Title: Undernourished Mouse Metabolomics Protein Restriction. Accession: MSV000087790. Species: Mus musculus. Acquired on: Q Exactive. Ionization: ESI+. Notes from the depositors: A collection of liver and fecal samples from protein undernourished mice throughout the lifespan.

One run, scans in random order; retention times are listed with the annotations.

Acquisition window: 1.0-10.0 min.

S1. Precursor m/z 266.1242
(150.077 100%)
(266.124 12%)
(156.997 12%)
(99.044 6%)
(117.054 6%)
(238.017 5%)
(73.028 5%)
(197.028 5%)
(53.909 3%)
Likely formula C11H15N5O3 ([M+H]+, ion C11H16N5O3+). Confidence 0.94. Elutes at 1.59 min.
Ranked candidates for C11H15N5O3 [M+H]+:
  N6-Methyl-deoxyadenosine, CNc1ncnc2c1ncn2C1CC(O)C(CO)O1, p=22%
  other, p=78%
Annotated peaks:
  73.028 C3H5O2+
  99.044 C5H7O2+
  117.054 C5H9O3+
  150.077 C6H8N5+
  266.124 precursor

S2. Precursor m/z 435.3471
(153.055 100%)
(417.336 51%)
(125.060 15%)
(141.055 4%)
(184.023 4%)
The ion is C27H47O4+. Confidence 1.00. Elutes at 8.57 min.
Annotated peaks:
  125.060 C7H9O2+
  141.055 C7H9O3+
  153.055 C8H9O3+
  417.336 C27H45O3+

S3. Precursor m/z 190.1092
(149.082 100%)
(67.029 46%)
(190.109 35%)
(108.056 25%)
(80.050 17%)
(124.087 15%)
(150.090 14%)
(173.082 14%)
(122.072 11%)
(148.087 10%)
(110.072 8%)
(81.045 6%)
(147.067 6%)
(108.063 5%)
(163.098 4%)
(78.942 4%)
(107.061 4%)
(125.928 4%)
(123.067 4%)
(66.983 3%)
The ion is C9H12N5+. Confidence 0.99. Elutes at 9.89 min.
Annotated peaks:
  67.029 C3H3N2+
  80.050 C5H6N+
  81.045 C4H5N2+
  108.056 C5H6N3+
  110.072 C5H8N3+
  122.072 C6H8N3+
  124.087 C6H10N3+
  147.067 C7H7N4+
  148.087 C8H10N3+
  149.082 C7H9N4+
  150.090 C7H10N4+•
  163.098 C8H11N4+
  173.082 C9H9N4+
  190.109 precursor

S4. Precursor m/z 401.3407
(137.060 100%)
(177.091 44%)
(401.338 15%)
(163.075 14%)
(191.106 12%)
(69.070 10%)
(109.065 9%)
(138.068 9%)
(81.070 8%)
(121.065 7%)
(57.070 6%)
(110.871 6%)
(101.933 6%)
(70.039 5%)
The ion is C27H45O2+. Class: Prenol lipids. Confidence 0.99. Elutes at 8.98 min.
Ranked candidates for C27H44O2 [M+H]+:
  CC(=CCCC1(C)CCc2cc(O)cc(C)c2O1)CCCC(C)CCCC(C)C, p=30%
  other, p=70%
Annotated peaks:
  57.070 C4H9+
  69.070 C5H9+
  81.070 C6H9+
  109.065 C7H9O+
  121.065 C8H9O+
  137.060 C8H9O2+
  163.075 C10H11O2+
  177.091 C11H13O2+
  191.106 C12H15O2+
  401.338 precursor

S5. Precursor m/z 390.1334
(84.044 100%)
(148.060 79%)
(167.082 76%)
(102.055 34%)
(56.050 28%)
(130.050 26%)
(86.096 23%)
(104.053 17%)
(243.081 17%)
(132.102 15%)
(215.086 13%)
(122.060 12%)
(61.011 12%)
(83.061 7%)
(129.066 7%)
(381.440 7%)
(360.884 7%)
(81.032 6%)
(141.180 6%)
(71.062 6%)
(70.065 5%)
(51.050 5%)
The ion is C15H24N3O7S+. Class: Polypeptides. Confidence 0.99. Elutes at 3.15 min.
Ranked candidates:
  Glu-Met-Glu, CSCCC(NC(=O)C(N)CCC(=O)O)C(=O)NC(CCC(=O)O)C(=O)O as [M+H-H2O]+, p=24%
  CSCCC(NC(=O)C1CCC(=O)N1)C(=O)NC(CCC(=O)O)C(=O)O as [M+H]+ (in silico), p=13%
  other, p=63%
Annotated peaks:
  56.050 C3H6N+
  61.011 C2H5S+
  70.065 C4H8N+
  83.061 C4H7N2+
  84.044 C4H6NO+
  86.096 C5H12N+
  102.055 C4H8NO2+
  104.053 C4H10NS+
  122.060 C7H8NO+
  129.066 C5H9N2O2+
  130.050 C5H8NO3+
  132.102 C6H14NO2+
  148.060 C5H10NO4+
  167.082 C8H11N2O2+
  215.086 C9H15N2O2S+
  243.081 C10H15N2O3S+

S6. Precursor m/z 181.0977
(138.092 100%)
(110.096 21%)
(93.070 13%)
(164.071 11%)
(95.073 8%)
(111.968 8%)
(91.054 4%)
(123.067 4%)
The ion is C9H13N2O2+. Possibly formed in the source. Confidence 1.00. Elutes at 3.07 min.
Annotated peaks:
  91.054 C7H7+
  93.070 C7H9+
  110.096 C7H12N+
  138.092 C8H12NO+
  164.071 C9H10NO2+

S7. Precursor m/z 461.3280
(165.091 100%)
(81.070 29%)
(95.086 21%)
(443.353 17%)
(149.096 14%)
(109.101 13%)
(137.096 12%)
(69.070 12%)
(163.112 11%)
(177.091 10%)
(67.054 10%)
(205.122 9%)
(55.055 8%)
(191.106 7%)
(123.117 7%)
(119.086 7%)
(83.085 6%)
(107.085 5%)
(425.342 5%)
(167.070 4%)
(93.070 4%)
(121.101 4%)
The ion is C28H45O5+. Confidence 0.99. Elutes at 8.74 min.
Ranked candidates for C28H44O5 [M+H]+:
  Cc1c(C)c2c(c(C)c1OC(=O)CCC(=O)O)CCC(C)(CCCC(C)CCCC(C)C)O2, p=10%
  Cc1c(C)c2c(c(C)c1O)CCC(C)(CCCC(C)CCCC(C)CCCC(=O)C(=O)O)O2 (in silico), p=4%
  Cc1c(C)c(C(CC(=O)O)C(=O)O)c(C)c2c1OC(C)(CCCC(C)CCCC(C)C)CC2, p=4%
  other, p=82%
Annotated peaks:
  55.055 C4H7+
  67.054 C5H7+
  69.070 C5H9+
  81.070 C6H9+
  83.085 C6H11+
  93.070 C7H9+
  95.086 C7H11+
  107.085 C8H11+
  109.101 C8H13+
  119.086 C9H11+
  121.101 C9H13+
  123.117 C9H15+
  137.096 C9H13O+
  149.096 C10H13O+
  163.112 C11H15O+
  165.091 C10H13O2+
  167.070 C9H11O3+
  177.091 C11H13O2+
  191.106 C12H15O2+
  205.122 C13H17O2+

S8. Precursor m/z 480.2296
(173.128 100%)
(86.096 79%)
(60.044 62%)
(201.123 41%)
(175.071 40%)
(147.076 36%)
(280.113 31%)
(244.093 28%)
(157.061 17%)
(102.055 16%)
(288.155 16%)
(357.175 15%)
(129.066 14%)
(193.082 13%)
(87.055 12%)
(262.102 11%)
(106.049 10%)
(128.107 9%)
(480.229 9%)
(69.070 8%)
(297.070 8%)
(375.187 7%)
Likely formula C18H33N5O10 ([M+H]+, ion C18H34N5O10+). Class: Polypeptides. Confidence 0.99. Elutes at 1.30 min.
Ranked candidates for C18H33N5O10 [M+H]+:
  CC(C)CC(NC(=O)C(N)CO)C(=O)NC(CO)C(=O)NC(CO)C(=O)NC(CO)C(=O)O, p=19%
  CCC(C)C(NC(=O)C(N)CO)C(=O)NC(CO)C(=O)NC(CO)C(=O)NC(CO)C(=O)O (in silico), p=4%
  other, p=77%
Annotated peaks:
  60.044 C2H6NO+
  69.070 C5H9+
  86.096 C5H12N+
  87.055 C3H7N2O+
  102.055 C4H8NO2+
  106.049 C3H8NO3+
  128.107 C7H14NO+
  129.066 C5H9N2O2+
  147.076 C5H11N2O3+
  157.061 C6H9N2O3+
  173.128 C8H17N2O2+
  175.071 C6H11N2O4+
  193.082 C6H13N2O5+
  201.123 C9H17N2O3+
  244.093 C9H14N3O5+
  262.102 C9H16N3O6+
  280.113 C9H18N3O7+
  288.155 C12H22N3O5+
  375.187 C15H27N4O7+
  480.229 precursor

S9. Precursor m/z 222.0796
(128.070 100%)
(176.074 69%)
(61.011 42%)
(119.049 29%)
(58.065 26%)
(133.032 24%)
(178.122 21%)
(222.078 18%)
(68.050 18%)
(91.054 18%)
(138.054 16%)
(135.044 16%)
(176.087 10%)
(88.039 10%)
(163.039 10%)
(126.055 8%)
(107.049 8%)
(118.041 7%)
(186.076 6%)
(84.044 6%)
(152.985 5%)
Likely formula C8H15NO4S ([M+H]+, ion C8H16NO4S+). Class: Carboxylic acids and derivatives. Confidence 0.99. Elutes at 1.38 min.
Annotated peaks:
  58.065 C3H8N+
  61.011 C2H5S+
  68.050 C4H6N+
  84.044 C4H6NO+
  88.039 C3H6NO2+
  91.054 C7H7+
  107.049 C7H7O+
  119.049 C8H7O+
  126.055 C6H8NO2+
  128.070 C6H10NO2+
  133.032 C5H9O2S+
  135.044 C8H7O2+
  138.054 C7H8NO2+
  176.074 C7H14NO2S+
  186.076 C8H12NO4+
  222.078 precursor

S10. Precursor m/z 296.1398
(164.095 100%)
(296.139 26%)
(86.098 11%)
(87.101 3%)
Formula only (level 4): C17H17N3O2, [M+H]+. Elutes at 3.18 min.
Annotated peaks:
  86.098 C5H12N+
  164.095 C9H12N2O+•
  296.139 precursor

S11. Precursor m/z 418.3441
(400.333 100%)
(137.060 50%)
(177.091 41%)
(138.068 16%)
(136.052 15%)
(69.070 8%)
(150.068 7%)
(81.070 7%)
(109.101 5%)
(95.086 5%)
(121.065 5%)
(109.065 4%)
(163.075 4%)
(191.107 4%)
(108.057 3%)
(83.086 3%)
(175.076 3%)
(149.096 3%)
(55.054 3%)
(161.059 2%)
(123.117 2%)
Formula only (level 4): C25H43N3O2, [M+H]+. Elutes at 8.94 min.
Annotated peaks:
  69.070 C5H9+
  81.070 C6H9+
  95.086 C7H11+
  109.065 C7H9O+
  109.101 C8H13+
  121.065 C8H9O+
  136.052 C8H8O2+•
  137.060 C8H9O2+
  138.068 C8H10O2+•
  163.075 C10H11O2+
  177.091 C11H13O2+
  400.333 C25H42N3O+
